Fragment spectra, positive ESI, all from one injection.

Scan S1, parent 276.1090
59.061[45]
84.045[90] <C4H6NO+>
85.029[66] <C4H5O2+>
88.113[51] <C5H14N+>
96.045[103] <C5H6NO+>
97.029[36]
98.061[89] <C5H8NO+>
109.029[44] <C6H5O2+>
126.055[215] <C6H8NO2+>
138.055[999] <C7H8NO2+>
139.059[53]
144.066[236] <C6H10NO3+>
168.066[168] <C8H10NO3+>
186.077[120] <C8H12NO4+ (C3H6O3 lost)>
276.109[56] <precursor>
Composition C11H18NO7+; not identified further. Class: Organooxygen compounds. Confidence 1.00. Retention time: 99 s.

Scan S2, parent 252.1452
60.082[32]
73.029[31]
86.097[30]
102.129[28]
104.108[999] <C5H14NO+>
105.111[37]
116.144[115] <C7H18N+>
132.102[163] <C6H14NO2+>
252.145[671] <precursor>
Tentative composition C10H22NO6+. Confidence 0.80. Retention time: 95 s.

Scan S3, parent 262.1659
60.082[147] <C3H10N+>
70.066[134] <C4H8N+>
71.050[28]
82.990[97]
83.050[100] <C5H7O+>
85.029[999] <C4H5O2+>
86.033[77]
86.097[100] <C5H12N+>
101.061[315] <C5H9O2+>
103.039[61] <C4H7O3+>
117.010[86]
119.071[100] <C5H11O3+>
120.081[27]
132.139[544] <C7H18NO+>
144.102[63] <C7H14NO2+>
165.032[103]
183.043[243]
184.046[135]
203.092[140] <C9H15O5+ (C3H9N lost)>
229.003[154]
230.006[37]
262.165[686] <precursor>
CAR 5:0;O, C12H23NO5, [M+H]+; acylcarnitine by its class-specific fragments. Retention time: 100 s.

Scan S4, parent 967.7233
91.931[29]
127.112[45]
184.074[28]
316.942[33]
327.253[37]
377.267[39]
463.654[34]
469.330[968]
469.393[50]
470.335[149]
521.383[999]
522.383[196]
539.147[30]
No annotation. Retention time: 636 s.

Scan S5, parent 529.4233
57.071[103] <C4H9+>
59.061[999] <C2H7N2+>
71.087[125] <C5H11+>
85.102[75] <C6H13+>
88.113[30]
101.060[27]
111.045[51] <C6H7O2+>
129.055[50] <C6H9O3+>
147.066[37]
311.259[40] <C19H35O3+>
469.331[24]
Composition C29H57N2O6+; not identified further. This ion alone may not settle the call. Confidence 0.93. Retention time: 510 s.

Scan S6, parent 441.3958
57.071[643] <C4H9+>
59.061[111]
60.980[70]
71.086[999] <C5H11+>
83.050[97] <C5H7O+>
85.102[445] <C6H13+>
91.931[447]
98.884[70]
101.061[657] <C5H9O2+>
111.045[602] <C6H7O2+>
118.962[72]
127.148[69]
129.055[806] <C6H9O3+>
147.066[610] <C6H11O4+>
194.933[74]
241.181[138] <C14H25O3+>
311.260[94] <C19H35O3+>
334.702[82]
412.660[88]
Likely formula C27H52O4 ([M+H]+, ion C27H53O4+). Class: Fatty Acyls. Confidence 0.97. Retention time: 3 s.
Ranked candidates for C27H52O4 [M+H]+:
13% CCCCCCCCCCCCCOC(=O)CCCCC(=O)OCCCCCCCC (in silico)
87% not listed

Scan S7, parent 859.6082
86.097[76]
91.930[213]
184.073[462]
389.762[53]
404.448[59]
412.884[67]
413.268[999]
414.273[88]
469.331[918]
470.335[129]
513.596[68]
No annotation. Retention time: 555 s.

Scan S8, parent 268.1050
116.144[213]
130.159[29]
136.062[999] <C5H6N5+>
137.066[32]
150.056[29]
268.104[135] <precursor>
Likely formula C10H13N5O4 ([M+H]+, ion C10H14N5O4+). Confidence 0.92. Retention time: 100 s.
Ranked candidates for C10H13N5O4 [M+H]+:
46% Adenosine, Nc1ncnc2c1ncn2C1OC(CO)C(O)C1O
5% 2-(6-aminopurin-9-yl)-5-methoxyoxolane-3,4-diol, COC1OC(n2cnc3c(N)ncnc32)C(O)C1O
4% 2-(hydroxymethyl)-5-(2-imino-1H-purin-9-yl)oxolane-3,4-diol, N=c1nc2c(c[nH]1)ncn2C1OC(CO)C(O)C1O
45% not listed

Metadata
Species: Homo sapiens
Mass spectrometer: Q-Exactive
Preparation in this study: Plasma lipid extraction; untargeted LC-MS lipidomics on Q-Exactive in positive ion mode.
Material: plasma
Method: positive mode LC-MS, Q-Exactive
Clinical group: early-stage lung cancer
Dataset: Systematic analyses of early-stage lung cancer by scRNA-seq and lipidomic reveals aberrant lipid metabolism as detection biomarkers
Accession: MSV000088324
